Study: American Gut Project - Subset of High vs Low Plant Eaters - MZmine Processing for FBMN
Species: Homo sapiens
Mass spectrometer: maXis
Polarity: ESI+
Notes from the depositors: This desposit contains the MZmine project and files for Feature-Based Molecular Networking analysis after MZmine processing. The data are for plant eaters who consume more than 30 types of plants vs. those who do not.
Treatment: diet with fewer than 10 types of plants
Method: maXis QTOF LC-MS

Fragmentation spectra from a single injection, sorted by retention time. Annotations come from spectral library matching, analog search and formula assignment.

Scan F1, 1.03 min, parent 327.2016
133.0862(100) (C6H13O3+ (loss of C8H18O5))
89.0598(95) (C4H9O2+)
327.2027(36) (precursor)
177.1126(23) (C8H17O4+ (loss of C6H14O4))
283.1782(9)
285.2807(9)
221.1383(7) (C10H21O5+ (loss of C4H10O3))
107.0710(6) (C4H11O3+)
134.0880(5)
239.1494(5) (C10H23O6+ (loss of C4H8O2))
87.0457(5)
90.0631(4)
178.1127(3)
195.1261(3)
284.1790(2)
91.0635(2)
286.2809(2)
135.0952(2)
-> [M+H]+ of C14H30O8: heptaethylene glycol, OCCOCCOCCOCCOCCOCCOCCO, or an isomer much like it. Confidence 0.97.
Structure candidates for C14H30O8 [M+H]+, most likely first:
- heptaethylene glycol, OCCOCCOCCOCCOCCOCCOCCO: 49%
- not listed: 51%

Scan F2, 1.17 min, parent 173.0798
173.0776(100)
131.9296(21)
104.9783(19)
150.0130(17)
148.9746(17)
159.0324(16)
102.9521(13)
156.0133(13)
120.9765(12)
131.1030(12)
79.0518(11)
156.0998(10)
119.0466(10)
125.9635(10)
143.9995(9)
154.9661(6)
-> No annotation.

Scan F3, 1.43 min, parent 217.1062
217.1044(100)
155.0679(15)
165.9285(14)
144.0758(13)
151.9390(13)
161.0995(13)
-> Unassigned.

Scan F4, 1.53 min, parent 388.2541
89.0595(100) (C4H9O2+)
371.2289(97) (C16H35O9+ (loss of NH3))
177.1146(93) (C11H15NO+•)
133.0857(56) (C6H13O3+)
147.0666(16)
388.2575(16) (precursor)
221.1353(13)
386.3536(10)
277.0998(9)
340.2085(9)
219.0037(9)
372.2222(9)
165.0370(8)
178.1116(8)
353.2204(8)
156.9779(7)
120.0498(7)
177.0871(7)
299.1161(7)
283.2913(7)
238.8707(7)
319.3450(6)
383.0906(6)
129.0543(6) (C6H9O3+)
364.8073(6)
133.0642(6) (C9H9O+)
240.1532(5)
342.8784(5)
369.3528(5)
84.9592(5)
218.9802(5)
254.0932(4)
96.0237(4)
283.1731(4)
294.0623(4)
379.9482(4)
-> Ion formula C16H38NO9+; adduct and structure open. Likely class: Organooxygen compounds. Confidence 0.99.

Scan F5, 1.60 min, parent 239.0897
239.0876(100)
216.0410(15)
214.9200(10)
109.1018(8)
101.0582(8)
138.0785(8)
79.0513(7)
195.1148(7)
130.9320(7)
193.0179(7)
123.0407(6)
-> No confident match or formula.

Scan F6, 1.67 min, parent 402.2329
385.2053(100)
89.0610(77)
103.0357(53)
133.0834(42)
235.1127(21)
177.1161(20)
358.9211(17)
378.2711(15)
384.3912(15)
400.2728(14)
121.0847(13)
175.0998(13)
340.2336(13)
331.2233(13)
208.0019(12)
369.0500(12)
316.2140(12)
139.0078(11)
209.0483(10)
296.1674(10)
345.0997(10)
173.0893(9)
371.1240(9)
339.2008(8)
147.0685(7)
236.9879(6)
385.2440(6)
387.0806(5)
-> No confident match or formula.

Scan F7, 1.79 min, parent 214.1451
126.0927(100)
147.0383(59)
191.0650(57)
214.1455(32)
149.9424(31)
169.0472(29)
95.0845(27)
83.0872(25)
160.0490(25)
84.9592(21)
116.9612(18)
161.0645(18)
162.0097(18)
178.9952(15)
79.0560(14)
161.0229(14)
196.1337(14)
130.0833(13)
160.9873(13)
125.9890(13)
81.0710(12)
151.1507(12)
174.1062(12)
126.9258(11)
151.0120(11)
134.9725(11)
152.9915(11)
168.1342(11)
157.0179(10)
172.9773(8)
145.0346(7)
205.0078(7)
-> No confident match or formula.

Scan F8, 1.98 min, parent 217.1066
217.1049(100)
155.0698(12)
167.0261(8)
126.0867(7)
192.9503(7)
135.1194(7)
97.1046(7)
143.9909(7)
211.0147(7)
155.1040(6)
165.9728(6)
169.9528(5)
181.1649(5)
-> Unassigned.

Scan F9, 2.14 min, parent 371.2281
89.0602(100) (C4H9O2+ from *CCOCCO)
133.0861(93) (C6H13O3+ from *CCOCCOCCO)
177.1130(38) (C8H17O4+ from *CCOCCOCCOCCO)
371.2296(23) (precursor)
134.0859(5)
178.1142(5)
90.0646(5)
87.0442(5) (C4H7O2+)
239.1488(5) (C10H23O6+ from *OCCOCCOCCOCCOCCO)
107.0714(5) (C4H11O3+ from *OCCOCCO)
327.1954(5)
283.1740(3)
147.0654(3)
131.0733(2)
221.1375(2)
-> Best structure, with high confidence: Octaethylene glycol, OCCOCCOCCOCCOCCOCCOCCOCCO (C16H34O9, [M+H]+). Confidence 0.91.
Structure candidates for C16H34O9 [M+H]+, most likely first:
- Octaethylene glycol, OCCOCCOCCOCCOCCOCCOCCOCCO: 91%
- not listed: 9%

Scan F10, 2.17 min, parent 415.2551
133.0864(100) (C6H13O3+ from *CCOCCOCCO)
89.0601(88) (C4H9O2+ from *CCOCCO)
177.1125(42) (C8H17O4+ from *CCOCCOCCOCCO)
415.2573(11)
371.2294(7) (C16H35O9+ (loss of C2H4O))
87.0444(7) (C4H7O2+)
221.1401(5)
283.1687(4)
134.0902(4)
327.1999(4)
90.0653(3)
131.0693(2)
178.1148(2)
107.0716(2)
-> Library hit: Nonaethylene glycol; C18H38O10; [M+H]+; OCCOCCOCCOCCOCCOCCOCCOCCOCCO.

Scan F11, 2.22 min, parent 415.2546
133.0861(100) (C6H13O3+ from *CCOCCOCCO)
89.0599(93) (C4H9O2+ from *CCOCCO)
177.1128(45) (C8H17O4+ from *CCOCCOCCOCCO)
415.2536(14) (precursor)
87.0450(7) (C4H7O2+)
134.0890(6)
221.1380(4) (C10H21O5+ from *CCOCCOCCOCCOCCO)
107.0697(4) (C4H11O3+ from *OCCOCCO)
90.0647(4)
371.2289(3) (C16H35O9+ (loss of C2H4O))
195.1222(3) (C8H19O5+ from *OCCOCCOCCOCCO)
131.0699(2) (C6H11O3+)
283.1747(2)
-> Level 2: Nonaethylene glycol | C18H38O10 | [M+H]+ | OCCOCCOCCOCCOCCOCCOCCOCCOCCO

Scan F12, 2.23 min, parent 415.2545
89.0601(100) (C4H9O2+ from *CCOCCO)
133.0861(88) (C6H13O3+ from *CCOCCOCCO)
177.1125(32) (C8H17O4+ from *CCOCCOCCOCCO)
415.2546(13) (precursor)
134.0890(6)
221.1389(6) (C10H21O5+ from *CCOCCOCCOCCOCCO)
87.0445(5) (C4H7O2+)
90.0633(3)
371.2285(3) (C16H35O9+ (loss of C2H4O))
107.0702(3) (C4H11O3+ from *OCCOCCO)
131.0695(3)
-> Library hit: Nonaethylene glycol; C18H38O10; [M+H]+; OCCOCCOCCOCCOCCOCCOCCOCCOCCO.

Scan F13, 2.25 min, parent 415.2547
133.0863(100) (C6H13O3+ from *CCOCCOCCO)
89.0600(96) (C4H9O2+ from *CCOCCO)
177.1130(37) (C8H17O4+ from *CCOCCOCCOCCO)
415.2535(17) (precursor)
221.1384(7) (C10H21O5+ from *CCOCCOCCOCCOCCO)
134.0906(5)
87.0445(5) (C4H7O2+)
371.2284(4) (C16H35O9+ (loss of C2H4O))
90.0631(3)
107.0708(3) (C4H11O3+ from *OCCOCCO)
178.1154(3)
131.0714(2) (C6H11O3+)
-> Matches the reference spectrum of Nonaethylene glycol. Formula C18H38O10, ion [M+H]+, structure OCCOCCOCCOCCOCCOCCOCCOCCOCCO.

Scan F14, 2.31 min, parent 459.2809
89.0600(100) (C4H9O2+)
133.0863(97) (C6H13O3+)
177.1120(35) (C8H17O4+)
459.2809(13) (precursor)
221.1396(6) (C10H21O5+)
107.0700(5) (C4H11O3+)
87.0439(5) (C4H7O2+)
131.0692(4)
90.0632(3)
134.0895(3)
265.1633(3)
415.2534(3) (C18H39O10+ (loss of C2H4O))
239.1491(3) (C10H23O6+)
-> Level 3: C20H42O11 | [M+H]+ | decaethylene glycol or isomer | OCCOCCOCCOCCOCCOCCOCCOCCOCCOCCO

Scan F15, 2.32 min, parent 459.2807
89.0599(100) (C4H9O2+)
133.0860(96) (C6H13O3+)
177.1129(39) (C8H17O4+)
459.2804(12) (precursor)
221.1382(7) (C10H21O5+)
87.0445(6) (C4H7O2+)
134.0892(6)
107.0706(4) (C4H11O3+)
90.0631(4)
415.2540(3) (C18H39O10+ (loss of C2H4O))
131.0701(3) (C6H11O3+)
178.1169(3)
371.2267(3)
-> Level 3: C20H42O11 | [M+H]+ | decaethylene glycol or isomer | OCCOCCOCCOCCOCCOCCOCCOCCOCCOCCO

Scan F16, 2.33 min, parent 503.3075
89.0603(100) (C4H9O2+ from *CCOCCO)
133.0866(91) (C6H13O3+ from *CCOCCOCCO)
177.1129(48) (C8H17O4+ from *CCOCCOCCOCCO)
87.0447(10) (C4H7O2+)
221.1380(9) (C10H21O5+ from *CCOCCOCCOCCOCCO)
503.3039(8) (precursor)
459.2806(6) (C20H43O11+ (loss of C2H4O))
500.2296(5)
283.1756(4) (C12H27O7+ from *OCCOCCOCCOCCOCCOCCO)
134.0930(4)
415.2537(4)
107.0708(3) (C4H11O3+ from *OCCOCCO)
219.1295(2)
103.0431(2)
81.0707(2)
-> [M+H]+ of undecaethylene glycol (C22H46O12); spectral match. OCCOCCOCCOCCOCCOCCOCCOCCOCCOCCOCCO

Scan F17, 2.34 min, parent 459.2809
89.0600(100) (C4H9O2+)
133.0864(95) (C6H13O3+)
177.1125(38) (C8H17O4+)
459.2810(11) (precursor)
134.0903(7)
221.1395(7) (C10H21O5+)
87.0444(6) (C4H7O2+)
107.0709(4) (C4H11O3+)
131.0710(3) (C6H11O3+)
415.2549(3) (C18H39O10+ (loss of C2H4O))
90.0637(3)
178.1162(2)
283.1752(2) (C12H27O7+ (loss of C8H16O4))
175.0985(2)
-> Level 3: C20H42O11 | [M+H]+ | decaethylene glycol or isomer | O(CCOCCOCCO)CCOCCOCCOCCOCCOCCOCCO

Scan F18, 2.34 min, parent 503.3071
89.0599(100) (C4H9O2+ from *CCOCCO)
133.0863(90) (C6H13O3+ from *CCOCCOCCO)
177.1124(51) (C8H17O4+ from *CCOCCOCCOCCO)
134.0899(11)
459.2787(8)
503.3073(7) (precursor)
221.1384(7) (C10H21O5+ from *CCOCCOCCOCCOCCO)
87.0447(6) (C4H7O2+)
131.0697(5) (C6H11O3+)
178.1161(3)
283.1725(3)
371.2284(2)
90.0649(2)
501.2494(2)
487.2403(2)
-> undecaethylene glycol, C22H46O12, [M+H]+, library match (level 2). SMILES OCCOCCOCCOCCOCCOCCOCCOCCOCCOCCOCCO
